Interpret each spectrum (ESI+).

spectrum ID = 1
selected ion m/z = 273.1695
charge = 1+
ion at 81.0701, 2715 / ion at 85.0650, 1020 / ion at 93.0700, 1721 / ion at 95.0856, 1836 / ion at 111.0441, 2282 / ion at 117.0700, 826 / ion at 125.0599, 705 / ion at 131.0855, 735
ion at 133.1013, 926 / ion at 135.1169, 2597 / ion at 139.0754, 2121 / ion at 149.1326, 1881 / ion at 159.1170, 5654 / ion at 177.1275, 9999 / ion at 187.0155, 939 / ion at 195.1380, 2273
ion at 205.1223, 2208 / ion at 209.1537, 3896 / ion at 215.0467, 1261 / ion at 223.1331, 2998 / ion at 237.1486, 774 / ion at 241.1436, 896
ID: Ion C14H25O5+, likely [M+H]+ of C14H24O5; structure open. Elutes at 7.3 min.
Annotated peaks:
- 241.1436: C13H21O4+ (CH4O lost)
- 237.1486: C14H21O3+ (2 H2O lost)
- 223.1331: C13H19O3+ (CH6O2 lost)
- 209.1537: C13H21O2+ (CH2O2 + H2O lost)
- 205.1223: C13H17O2+ (CH8O3 lost)
- 195.1380: C12H19O2+ (C2H6O3 lost)
- 177.1275: C12H17O+ (C2H8O4 lost)
- 159.1170: C12H15+
- 149.1326: C11H17+
- 139.0754: C8H11O2+
- 135.1169: C10H15+
- 133.1013: C10H13+
- 131.0855: C10H11+
- 125.0599: C7H9O2+
- 117.0700: C9H9+
- 111.0441: C6H7O2+
- 95.0856: C7H11+
- 93.0700: C7H9+
- 85.0650: C5H9O+
- 81.0701: C6H9+

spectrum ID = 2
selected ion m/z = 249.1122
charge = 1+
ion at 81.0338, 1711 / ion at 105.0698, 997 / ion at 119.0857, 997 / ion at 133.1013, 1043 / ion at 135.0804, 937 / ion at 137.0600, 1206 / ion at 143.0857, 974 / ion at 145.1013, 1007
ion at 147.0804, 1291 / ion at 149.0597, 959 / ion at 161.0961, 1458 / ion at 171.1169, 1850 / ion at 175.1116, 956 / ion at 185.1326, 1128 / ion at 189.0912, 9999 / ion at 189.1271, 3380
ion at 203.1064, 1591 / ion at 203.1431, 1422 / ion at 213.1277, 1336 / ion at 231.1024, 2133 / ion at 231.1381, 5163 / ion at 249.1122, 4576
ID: Ion formula C14H17O4+; adduct and structure open. Elutes at 7.2 min.
Annotated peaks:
- 249.1122: precursor
- 231.1024: C14H15O3+ (H2O lost)
- 203.1064: C13H15O2+ (CH2O2 lost)
- 189.0912: C12H13O2+ (C2H4O2 lost)
- 175.1116: C12H15O+ (C2H2O3 lost)
- 171.1169: C13H15+ (CH2O4 lost)
- 161.0961: C11H13O+ (C3H4O3 lost)
- 149.0597: C9H9O2+
- 147.0804: C10H11O+
- 145.1013: C11H13+
- 143.0857: C11H11+
- 137.0600: C8H9O2+
- 135.0804: C9H11O+
- 133.1013: C10H13+
- 119.0857: C9H11+
- 105.0698: C8H9+
- 81.0338: C5H5O+

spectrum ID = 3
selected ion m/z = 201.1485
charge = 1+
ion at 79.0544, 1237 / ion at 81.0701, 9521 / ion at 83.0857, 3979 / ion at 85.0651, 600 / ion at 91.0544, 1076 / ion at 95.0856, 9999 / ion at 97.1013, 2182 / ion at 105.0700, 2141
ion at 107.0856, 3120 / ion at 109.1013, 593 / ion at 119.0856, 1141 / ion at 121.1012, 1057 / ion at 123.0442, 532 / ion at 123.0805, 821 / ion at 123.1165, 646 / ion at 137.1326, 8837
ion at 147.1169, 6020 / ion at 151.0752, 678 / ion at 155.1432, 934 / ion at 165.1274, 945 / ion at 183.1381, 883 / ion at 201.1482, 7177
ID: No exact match. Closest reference: Brassylic acid, O=C(O)CCCCCCCCCCCC(=O)O ([M+H-H2O]+ 227.1642), shifted by -26.0157 (-C2H2). Ion formula C11H21O3+. Treat the relationship as a lead only. Elutes at 7.2 min.
Annotated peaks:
- 201.1482: precursor
- 183.1381: C11H19O2+ (H2O lost)
- 165.1274: C11H17O+ (2 H2O lost)
- 155.1432: C10H19O+ (CH2O2 lost)
- 147.1169: C11H15+ (3 H2O lost)
- 137.1326: C10H17+ (CH2O2 + H2O lost)
- 123.1165: C9H15+ (C2H6O3 lost)
- 119.0856: C9H11+ (C2H10O3 lost)
- 109.1013: C8H13+ (C3H8O3 lost)
- 107.0856: C8H11+ (C3H10O3 lost)
- 105.0700: C8H9+ (C3H12O3 lost)
- 97.1013: C7H13+
- 95.0856: C7H11+
- 91.0544: C7H7+
- 85.0651: C5H9O+
- 83.0857: C6H11+
- 81.0701: C6H9+
- 79.0544: C6H7+

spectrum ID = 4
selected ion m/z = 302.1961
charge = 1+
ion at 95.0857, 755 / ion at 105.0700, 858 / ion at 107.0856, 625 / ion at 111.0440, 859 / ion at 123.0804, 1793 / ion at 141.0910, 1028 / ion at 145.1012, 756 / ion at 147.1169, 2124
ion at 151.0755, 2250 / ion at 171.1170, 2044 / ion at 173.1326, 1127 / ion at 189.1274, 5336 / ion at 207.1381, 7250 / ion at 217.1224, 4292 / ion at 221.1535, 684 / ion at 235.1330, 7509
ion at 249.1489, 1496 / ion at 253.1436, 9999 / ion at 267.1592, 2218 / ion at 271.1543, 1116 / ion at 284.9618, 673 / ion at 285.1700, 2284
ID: Ion formula C15H28NO5+; adduct and structure open. Elutes at 7.3 min.
Annotated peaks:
- 285.1700: C15H25O5+ (NH3 lost)
- 271.1543: C14H23O5+ (CH5N lost)
- 267.1592: C15H23O4+ (H2O + NH3 lost)
- 253.1436: C14H21O4+ (CH7NO lost)
- 249.1489: C15H21O3+ (2 H2O + NH3 lost)
- 235.1330: C14H19O3+ (CH9NO2 lost)
- 221.1535: C14H21O2+ (CH7NO3 lost)
- 217.1224: C14H17O2+ (CH11NO3 lost)
- 207.1381: C13H19O2+ (C2H9NO3 lost)
- 189.1274: C13H17O+
- 173.1326: C13H17+
- 171.1170: C13H15+
- 151.0755: C9H11O2+
- 147.1169: C11H15+
- 145.1012: C11H13+
- 141.0910: C8H13O2+
- 123.0804: C8H11O+
- 111.0440: C6H7O2+
- 107.0856: C8H11+
- 105.0700: C8H9+
- 95.0857: C7H11+

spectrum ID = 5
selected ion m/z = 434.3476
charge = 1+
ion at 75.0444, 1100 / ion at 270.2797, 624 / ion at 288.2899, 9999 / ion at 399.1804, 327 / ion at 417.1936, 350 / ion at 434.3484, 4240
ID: Ion formula C23H48NO6+; adduct and structure open. Elutes at 7.3 min.
Annotated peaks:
- 434.3484: precursor
- 288.2899: C17H38NO2+
- 270.2797: C17H36NO+
- 75.0444: C3H7O2+

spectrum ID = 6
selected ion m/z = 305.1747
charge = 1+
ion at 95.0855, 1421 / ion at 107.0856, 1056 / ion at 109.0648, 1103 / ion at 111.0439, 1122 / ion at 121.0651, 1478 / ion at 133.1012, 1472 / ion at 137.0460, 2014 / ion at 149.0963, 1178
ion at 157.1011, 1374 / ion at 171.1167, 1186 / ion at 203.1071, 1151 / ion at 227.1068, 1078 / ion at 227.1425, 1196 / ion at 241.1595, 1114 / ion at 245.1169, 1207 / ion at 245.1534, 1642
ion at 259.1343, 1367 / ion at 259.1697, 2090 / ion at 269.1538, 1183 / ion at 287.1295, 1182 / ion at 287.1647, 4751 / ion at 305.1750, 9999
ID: Ion formula C18H25O4+; adduct and structure open. Elutes at 7.4 min.
Annotated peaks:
- 305.1750: precursor
- 287.1647: C18H23O3+ (H2O lost)
- 269.1538: C18H21O2+ (2 H2O lost)
- 259.1697: C17H23O2+ (CH2O2 lost)
- 245.1534: C16H21O2+ (C2H4O2 lost)
- 245.1169: C15H17O3+ (C3H8O lost)
- 241.1595: C17H21O+ (CH2O2 + H2O lost)
- 227.1425: C16H19O+ (C2H6O3 lost)
- 227.1068: C15H15O2+ (C3H10O2 lost)
- 203.1071: C13H15O2+
- 171.1167: C13H15+
- 157.1011: C12H13+
- 149.0963: C10H13O+
- 133.1012: C10H13+
- 121.0651: C8H9O+
- 111.0439: C6H7O2+
- 109.0648: C7H9O+
- 107.0856: C8H11+
- 95.0855: C7H11+

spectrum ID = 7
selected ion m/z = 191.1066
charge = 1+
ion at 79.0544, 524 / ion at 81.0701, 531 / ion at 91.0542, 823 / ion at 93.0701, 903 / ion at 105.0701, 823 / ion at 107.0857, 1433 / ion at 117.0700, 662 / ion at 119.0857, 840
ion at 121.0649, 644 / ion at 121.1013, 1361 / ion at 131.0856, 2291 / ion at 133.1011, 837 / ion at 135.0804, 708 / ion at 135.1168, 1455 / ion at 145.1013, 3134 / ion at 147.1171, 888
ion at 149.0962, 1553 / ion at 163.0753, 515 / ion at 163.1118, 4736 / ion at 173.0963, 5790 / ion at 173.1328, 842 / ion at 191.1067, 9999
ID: Ion formula C12H15O2+; adduct and structure open. Elutes at 7.3 min.
Annotated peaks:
- 191.1067: precursor
- 173.0963: C12H13O+ (H2O lost)
- 163.1118: C11H15O+ (CO lost)
- 163.0753: C10H11O2+ (C2H4 lost)
- 149.0962: C10H13O+ (C2H2O lost)
- 147.1171: C11H15+ (CO2 lost)
- 145.1013: C11H13+ (CH2O2 lost)
- 135.1168: C10H15+ (C2O2 lost)
- 135.0804: C9H11O+ (C3H4O lost)
- 133.1011: C10H13+ (C2H2O2 lost)
- 131.0856: C10H11+ (C2H4O2 lost)
- 121.0649: C8H9O+ (C4H6O lost)
- 119.0857: C9H11+ (C3H4O2 lost)
- 117.0700: C9H9+ (C3H6O2 lost)
- 107.0857: C8H11+ (C4H4O2 lost)
- 105.0701: C8H9+ (C4H6O2 lost)
- 93.0701: C7H9+ (C5H6O2 lost)
- 91.0542: C7H7+
- 81.0701: C6H9+
- 79.0544: C6H7+

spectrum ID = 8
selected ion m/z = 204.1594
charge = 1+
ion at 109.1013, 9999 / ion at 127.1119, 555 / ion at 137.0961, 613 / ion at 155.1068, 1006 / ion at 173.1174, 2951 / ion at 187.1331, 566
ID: Ion formula C10H22NO3+; adduct and structure open. Elutes at 7.3 min.
Annotated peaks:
- 187.1331: C10H19O3+ (NH3 lost)
- 173.1174: C9H17O3+ (CH5N lost)
- 155.1068: C9H15O2+ (CH7NO lost)
- 137.0961: C9H13O+ (CH9NO2 lost)
- 127.1119: C8H15O+ (C2H7NO2 lost)
- 109.1013: C8H13+ (C2H9NO3 lost)

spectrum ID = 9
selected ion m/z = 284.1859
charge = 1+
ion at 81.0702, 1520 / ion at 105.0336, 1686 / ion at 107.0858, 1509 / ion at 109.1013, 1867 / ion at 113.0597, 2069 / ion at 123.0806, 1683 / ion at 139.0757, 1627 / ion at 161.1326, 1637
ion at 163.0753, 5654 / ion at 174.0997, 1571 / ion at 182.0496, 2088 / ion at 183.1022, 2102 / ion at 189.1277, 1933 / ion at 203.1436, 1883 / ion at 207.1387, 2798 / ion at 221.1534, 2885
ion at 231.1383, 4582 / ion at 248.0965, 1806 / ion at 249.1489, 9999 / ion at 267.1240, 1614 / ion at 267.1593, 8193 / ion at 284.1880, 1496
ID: Ion C15H26NO4+, likely [M+NH4]+ of C15H22O4; structure open. Elutes at 7.3 min.
Annotated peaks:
- 284.1880: precursor
- 267.1593: C15H23O4+ (NH3 lost)
- 249.1489: C15H21O3+ (H2O + NH3 lost)
- 231.1383: C15H19O2+ (2 H2O + NH3 lost)
- 221.1534: C14H21O2+ (CH5NO2 lost)
- 207.1387: C13H19O2+ (C2H7NO2 lost)
- 203.1436: C14H19O+ (CH7NO3 lost)
- 189.1277: C13H17O+ (C2H9NO3 lost)
- 183.1022: C10H15O3+
- 161.1326: C12H17+
- 139.0757: C8H11O2+
- 123.0806: C8H11O+
- 113.0597: C6H9O2+
- 109.1013: C8H13+
- 107.0858: C8H11+
- 105.0336: C7H5O+
- 81.0702: C6H9+

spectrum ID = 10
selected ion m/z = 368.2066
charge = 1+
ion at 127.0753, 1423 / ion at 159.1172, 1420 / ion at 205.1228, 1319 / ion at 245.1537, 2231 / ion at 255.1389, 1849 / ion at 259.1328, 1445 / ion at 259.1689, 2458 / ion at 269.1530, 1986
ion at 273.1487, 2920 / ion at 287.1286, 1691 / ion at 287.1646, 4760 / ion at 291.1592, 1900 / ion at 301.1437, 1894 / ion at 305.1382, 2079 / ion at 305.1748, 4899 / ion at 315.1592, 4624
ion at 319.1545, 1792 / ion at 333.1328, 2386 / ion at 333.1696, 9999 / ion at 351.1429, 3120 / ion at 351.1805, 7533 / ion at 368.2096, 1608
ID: Ion C19H30NO6+, likely [M+NH4]+ of C19H26O6; structure open. Elutes at 7.2 min.
Annotated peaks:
- 368.2096: precursor
- 351.1805: C19H27O6+ (NH3 lost)
- 333.1696: C19H25O5+ (H2O + NH3 lost)
- 319.1545: C18H23O5+ (CH7NO lost)
- 315.1592: C19H23O4+ (2 H2O + NH3 lost)
- 305.1748: C18H25O4+ (CH5NO2 lost)
- 305.1382: C17H21O5+ (C2H9NO lost)
- 301.1437: C18H21O4+ (CH9NO2 lost)
- 291.1592: C17H23O4+ (C2H7NO2 lost)
- 287.1646: C18H23O3+ (CH7NO3 lost)
- 287.1286: C17H19O4+ (C2H11NO2 lost)
- 273.1487: C17H21O3+ (C2H9NO3 lost)
- 269.1530: C18H21O2+ (CH9NO4 lost)
- 259.1689: C17H23O2+
- 259.1328: C16H19O3+
- 255.1389: C17H19O2+
- 245.1537: C16H21O2+
- 205.1228: C13H17O2+
- 159.1172: C12H15+
- 127.0753: C7H11O2+

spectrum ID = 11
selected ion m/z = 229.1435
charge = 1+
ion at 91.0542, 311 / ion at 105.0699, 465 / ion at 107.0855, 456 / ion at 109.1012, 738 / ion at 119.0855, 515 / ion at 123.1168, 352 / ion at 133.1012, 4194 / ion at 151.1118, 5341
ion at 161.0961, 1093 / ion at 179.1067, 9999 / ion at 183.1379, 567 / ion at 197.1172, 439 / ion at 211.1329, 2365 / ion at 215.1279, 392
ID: Ion formula C12H21O4+; adduct and structure open. Elutes at 7.3 min.
Annotated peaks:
- 211.1329: C12H19O3+ (H2O lost)
- 197.1172: C11H17O3+ (CH4O lost)
- 183.1379: C11H19O2+ (CH2O2 lost)
- 179.1067: C11H15O2+ (CH6O2 lost)
- 161.0961: C11H13O+ (CH8O3 lost)
- 151.1118: C10H15O+ (C2H6O3 lost)
- 133.1012: C10H13+ (C2H8O4 lost)
- 119.0855: C9H11+
- 109.1012: C8H13+
- 107.0855: C8H11+
- 105.0699: C8H9+

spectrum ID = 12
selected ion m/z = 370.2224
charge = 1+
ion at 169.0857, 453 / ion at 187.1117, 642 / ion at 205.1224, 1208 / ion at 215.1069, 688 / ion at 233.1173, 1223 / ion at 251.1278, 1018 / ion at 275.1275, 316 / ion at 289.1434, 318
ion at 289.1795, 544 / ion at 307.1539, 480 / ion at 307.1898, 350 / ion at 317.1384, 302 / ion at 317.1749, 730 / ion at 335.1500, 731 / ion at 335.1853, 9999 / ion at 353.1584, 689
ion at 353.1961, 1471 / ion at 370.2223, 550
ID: Ion C19H32NO6+, likely [M+NH4]+ of C19H28O6; structure open. Elutes at 7.2 min.
Annotated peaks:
- 370.2223: precursor
- 353.1961: C19H29O6+ (NH3 lost)
- 335.1853: C19H27O5+ (H2O + NH3 lost)
- 317.1749: C19H25O4+ (2 H2O + NH3 lost)
- 307.1539: C17H23O5+ (C2H9NO lost)
- 289.1795: C18H25O3+ (CH7NO3 lost)
- 251.1278: C14H19O4+
- 205.1224: C13H17O2+
- 187.1117: C13H15O+
- 169.0857: C9H13O3+

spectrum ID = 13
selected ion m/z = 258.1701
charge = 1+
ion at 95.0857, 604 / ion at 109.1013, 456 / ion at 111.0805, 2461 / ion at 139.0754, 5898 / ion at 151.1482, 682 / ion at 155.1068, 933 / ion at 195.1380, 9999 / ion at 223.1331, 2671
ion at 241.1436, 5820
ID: Ion formula C13H24NO4+; adduct and structure open. Elutes at 7.2 min.
Annotated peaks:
- 241.1436: C13H21O4+ (NH3 lost)
- 223.1331: C13H19O3+ (H2O + NH3 lost)
- 195.1380: C12H19O2+ (CH5NO2 lost)
- 155.1068: C9H15O2+
- 151.1482: C11H19+
- 139.0754: C8H11O2+
- 111.0805: C7H11O+
- 109.1013: C8H13+
- 95.0857: C7H11+

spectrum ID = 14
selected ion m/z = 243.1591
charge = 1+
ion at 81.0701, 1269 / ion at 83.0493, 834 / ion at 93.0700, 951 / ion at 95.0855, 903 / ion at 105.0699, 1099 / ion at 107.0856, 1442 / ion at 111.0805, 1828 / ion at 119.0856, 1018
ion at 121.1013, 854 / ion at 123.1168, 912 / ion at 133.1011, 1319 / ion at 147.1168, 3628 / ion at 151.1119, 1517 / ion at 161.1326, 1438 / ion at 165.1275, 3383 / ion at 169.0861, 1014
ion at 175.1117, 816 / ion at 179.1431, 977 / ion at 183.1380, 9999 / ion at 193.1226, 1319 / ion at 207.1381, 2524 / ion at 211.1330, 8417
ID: Ion formula C13H23O4+; adduct and structure open. Elutes at 7.3 min.
Annotated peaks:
- 211.1330: C12H19O3+ (CH4O lost)
- 207.1381: C13H19O2+ (2 H2O lost)
- 193.1226: C12H17O2+ (CH6O2 lost)
- 183.1380: C11H19O2+ (C2H4O2 lost)
- 179.1431: C12H19O+ (CH2O2 + H2O lost)
- 175.1117: C12H15O+ (CH8O3 lost)
- 169.0861: C9H13O3+ (C4H10O lost)
- 165.1275: C11H17O+ (C2H6O3 lost)
- 161.1326: C12H17+ (CH6O4 lost)
- 151.1119: C10H15O+ (C3H8O3 lost)
- 147.1168: C11H15+ (C2H8O4 lost)
- 133.1011: C10H13+
- 123.1168: C9H15+
- 119.0856: C9H11+
- 111.0805: C7H11O+
- 107.0856: C8H11+
- 105.0699: C8H9+
- 95.0855: C7H11+
- 93.0700: C7H9+
- 83.0493: C5H7O+
- 81.0701: C6H9+

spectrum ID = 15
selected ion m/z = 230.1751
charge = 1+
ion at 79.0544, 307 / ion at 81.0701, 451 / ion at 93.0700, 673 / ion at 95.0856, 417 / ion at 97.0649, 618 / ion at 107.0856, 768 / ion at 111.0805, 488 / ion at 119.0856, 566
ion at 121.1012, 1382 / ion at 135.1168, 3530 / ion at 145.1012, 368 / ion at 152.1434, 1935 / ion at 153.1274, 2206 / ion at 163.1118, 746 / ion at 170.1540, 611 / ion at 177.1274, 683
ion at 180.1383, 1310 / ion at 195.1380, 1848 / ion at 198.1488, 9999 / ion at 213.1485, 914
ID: Ion formula C12H24NO3+; adduct and structure open. Likely class: Fatty Acyls. Elutes at 7.2 min.
Annotated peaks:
- 213.1485: C12H21O3+ (NH3 lost)
- 198.1488: C11H20NO2+ (CH4O lost)
- 195.1380: C12H19O2+ (H2O + NH3 lost)
- 180.1383: C11H18NO+ (CH6O2 lost)
- 177.1274: C12H17O+ (2 H2O + NH3 lost)
- 170.1540: C10H20NO+ (C2H4O2 lost)
- 163.1118: C11H15O+ (CH9NO2 lost)
- 153.1274: C10H17O+ (C2H7NO2 lost)
- 152.1434: C10H18N+ (C2H6O3 lost)
- 135.1168: C10H15+ (C2H9NO3 lost)
- 119.0856: C9H11+
- 111.0805: C7H11O+
- 107.0856: C8H11+
- 97.0649: C6H9O+
- 95.0856: C7H11+
- 93.0700: C7H9+
- 81.0701: C6H9+

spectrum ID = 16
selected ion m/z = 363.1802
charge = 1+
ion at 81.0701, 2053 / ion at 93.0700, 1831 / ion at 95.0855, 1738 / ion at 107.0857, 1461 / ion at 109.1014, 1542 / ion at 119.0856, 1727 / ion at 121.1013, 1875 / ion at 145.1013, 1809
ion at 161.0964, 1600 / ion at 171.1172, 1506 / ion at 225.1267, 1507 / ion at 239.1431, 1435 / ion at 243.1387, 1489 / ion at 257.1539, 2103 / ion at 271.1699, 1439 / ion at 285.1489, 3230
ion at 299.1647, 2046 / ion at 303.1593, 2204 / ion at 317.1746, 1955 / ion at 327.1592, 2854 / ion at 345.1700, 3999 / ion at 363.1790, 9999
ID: Ion C20H27O6+, likely [M+H]+ of C20H26O6; structure open. Elutes at 7.3 min.
Annotated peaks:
- 363.1790: precursor
- 345.1700: C20H25O5+ (H2O lost)
- 327.1592: C20H23O4+ (2 H2O lost)
- 317.1746: C19H25O4+ (CH2O2 lost)
- 303.1593: C18H23O4+ (C2H4O2 lost)
- 299.1647: C19H23O3+ (CH2O2 + H2O lost)
- 285.1489: C18H21O3+ (C2H6O3 lost)
- 271.1699: C18H23O2+ (C2H4O4 lost)
- 257.1539: C17H21O2+
- 243.1387: C16H19O2+
- 239.1431: C17H19O+
- 225.1267: C16H17O+
- 171.1172: C13H15+
- 161.0964: C11H13O+
- 145.1013: C11H13+
- 119.0856: C9H11+
- 109.1014: C8H13+
- 107.0857: C8H11+
- 95.0855: C7H11+
- 93.0700: C7H9+
- 81.0701: C6H9+

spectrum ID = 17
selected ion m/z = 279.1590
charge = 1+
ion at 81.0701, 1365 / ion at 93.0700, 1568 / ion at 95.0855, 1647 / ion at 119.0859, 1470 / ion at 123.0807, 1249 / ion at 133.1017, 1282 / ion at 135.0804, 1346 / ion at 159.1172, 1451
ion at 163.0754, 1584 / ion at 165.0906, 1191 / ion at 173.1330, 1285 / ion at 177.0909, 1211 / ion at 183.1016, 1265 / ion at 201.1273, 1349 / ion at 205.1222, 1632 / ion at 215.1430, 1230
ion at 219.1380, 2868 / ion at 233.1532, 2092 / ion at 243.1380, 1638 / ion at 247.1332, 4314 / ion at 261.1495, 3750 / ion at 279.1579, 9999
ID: Ion formula C16H23O4+; adduct and structure open. Elutes at 7.2 min.
Annotated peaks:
- 279.1579: precursor
- 261.1495: C16H21O3+ (H2O lost)
- 247.1332: C15H19O3+ (CH4O lost)
- 243.1380: C16H19O2+ (2 H2O lost)
- 233.1532: C15H21O2+ (CH2O2 lost)
- 219.1380: C14H19O2+ (C2H4O2 lost)
- 215.1430: C15H19O+ (CH2O2 + H2O lost)
- 205.1222: C13H17O2+ (C3H6O2 lost)
- 201.1273: C14H17O+ (C2H6O3 lost)
- 183.1016: C10H15O3+ (C6H8O lost)
- 177.0909: C11H13O2+
- 173.1330: C13H17+
- 165.0906: C10H13O2+
- 163.0754: C10H11O2+
- 159.1172: C12H15+
- 135.0804: C9H11O+
- 133.1017: C10H13+
- 123.0807: C8H11O+
- 119.0859: C9H11+
- 95.0855: C7H11+
- 93.0700: C7H9+
- 81.0701: C6H9+

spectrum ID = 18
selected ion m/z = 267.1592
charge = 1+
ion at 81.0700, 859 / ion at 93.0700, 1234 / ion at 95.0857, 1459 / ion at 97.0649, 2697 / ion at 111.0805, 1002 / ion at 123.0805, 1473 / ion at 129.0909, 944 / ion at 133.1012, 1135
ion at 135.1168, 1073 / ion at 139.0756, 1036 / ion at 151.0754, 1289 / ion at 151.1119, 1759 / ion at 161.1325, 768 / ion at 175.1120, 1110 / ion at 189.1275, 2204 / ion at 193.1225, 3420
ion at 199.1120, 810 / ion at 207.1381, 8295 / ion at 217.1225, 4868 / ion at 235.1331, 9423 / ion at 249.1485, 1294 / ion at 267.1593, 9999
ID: Ion formula C15H23O4+; adduct and structure open. Elutes at 7.4 min.
Annotated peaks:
- 267.1593: precursor
- 249.1485: C15H21O3+ (H2O lost)
- 235.1331: C14H19O3+ (CH4O lost)
- 217.1225: C14H17O2+ (CH6O2 lost)
- 207.1381: C13H19O2+ (C2H4O2 lost)
- 199.1120: C14H15O+ (CH8O3 lost)
- 193.1225: C12H17O2+ (C3H6O2 lost)
- 189.1275: C13H17O+ (C2H6O3 lost)
- 175.1120: C12H15O+ (C3H8O3 lost)
- 161.1325: C12H17+
- 151.1119: C10H15O+
- 151.0754: C9H11O2+
- 139.0756: C8H11O2+
- 135.1168: C10H15+
- 133.1012: C10H13+
- 129.0909: C7H13O2+
- 123.0805: C8H11O+
- 111.0805: C7H11O+
- 97.0649: C6H9O+
- 95.0857: C7H11+
- 93.0700: C7H9+
- 81.0700: C6H9+

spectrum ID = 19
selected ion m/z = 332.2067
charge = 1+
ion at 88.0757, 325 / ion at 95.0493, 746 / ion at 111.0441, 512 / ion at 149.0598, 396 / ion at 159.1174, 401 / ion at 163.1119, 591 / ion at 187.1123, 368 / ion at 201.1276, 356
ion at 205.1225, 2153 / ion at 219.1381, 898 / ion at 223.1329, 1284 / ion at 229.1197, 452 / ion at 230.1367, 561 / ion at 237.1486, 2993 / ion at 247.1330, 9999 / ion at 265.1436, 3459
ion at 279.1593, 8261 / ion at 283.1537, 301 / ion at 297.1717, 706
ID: Ion C16H30NO6+, likely [M+NH4]+ of C16H26O6; structure open. Elutes at 7.2 min.
Annotated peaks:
- 279.1593: C16H23O4+ (2 H2O + NH3 lost)
- 265.1436: C15H21O4+ (CH9NO2 lost)
- 247.1330: C15H19O3+ (CH11NO3 lost)
- 237.1486: C14H21O3+ (C2H9NO3 lost)
- 223.1329: C13H19O3+
- 219.1381: C14H19O2+
- 205.1225: C13H17O2+
- 163.1119: C11H15O+
- 159.1174: C12H15+
- 111.0441: C6H7O2+
- 95.0493: C6H7O+

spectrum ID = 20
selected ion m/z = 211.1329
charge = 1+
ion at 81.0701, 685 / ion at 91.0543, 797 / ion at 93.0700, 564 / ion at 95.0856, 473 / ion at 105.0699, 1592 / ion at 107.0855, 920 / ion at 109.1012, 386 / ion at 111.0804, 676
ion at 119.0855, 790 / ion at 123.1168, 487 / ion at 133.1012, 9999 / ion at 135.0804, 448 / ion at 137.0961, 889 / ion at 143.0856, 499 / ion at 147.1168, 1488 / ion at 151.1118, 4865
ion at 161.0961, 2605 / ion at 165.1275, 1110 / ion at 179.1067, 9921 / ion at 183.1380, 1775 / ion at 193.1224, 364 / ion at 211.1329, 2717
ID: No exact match. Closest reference: Methyl jasmonate, CCC=CCC1C(=O)CCC1CC(=O)OC ([M+H]+ 225.1485), shifted by -14.0157 (-CH2). Ion C12H19O3+, neutral C12H18O3. Likely change: one CH2 fewer (demethylated form or lower homolog). The link is tentative. Co-elutes with scan 14, which gives this ion as a fragment: possibly formed in the source. Elutes at 7.3 min.
Annotated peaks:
- 211.1329: precursor
- 193.1224: C12H17O2+ (H2O lost)
- 179.1067: C11H15O2+ (CH4O lost)
- 165.1275: C11H17O+ (CH2O2 lost)
- 161.0961: C11H13O+ (CH6O2 lost)
- 151.1118: C10H15O+ (C2H4O2 lost)
- 147.1168: C11H15+ (CH2O2 + H2O lost)
- 137.0961: C9H13O+ (C3H6O2 lost)
- 135.0804: C9H11O+ (C3H8O2 lost)
- 133.1012: C10H13+ (C2H6O3 lost)
- 123.1168: C9H15+ (C3H4O3 lost)
- 119.0855: C9H11+ (C3H8O3 lost)
- 111.0804: C7H11O+
- 109.1012: C8H13+
- 107.0855: C8H11+
- 105.0699: C8H9+
- 95.0856: C7H11+
- 93.0700: C7H9+
- 91.0543: C7H7+
- 81.0701: C6H9+

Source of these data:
Acquired on: Q Exactive
Preparation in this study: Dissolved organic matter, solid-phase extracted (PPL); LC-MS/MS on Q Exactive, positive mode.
Method: Q Exactive, positive mode, MS2
Material: dissolved organic matter
Project: DOM Interlab-LCMS Lab1
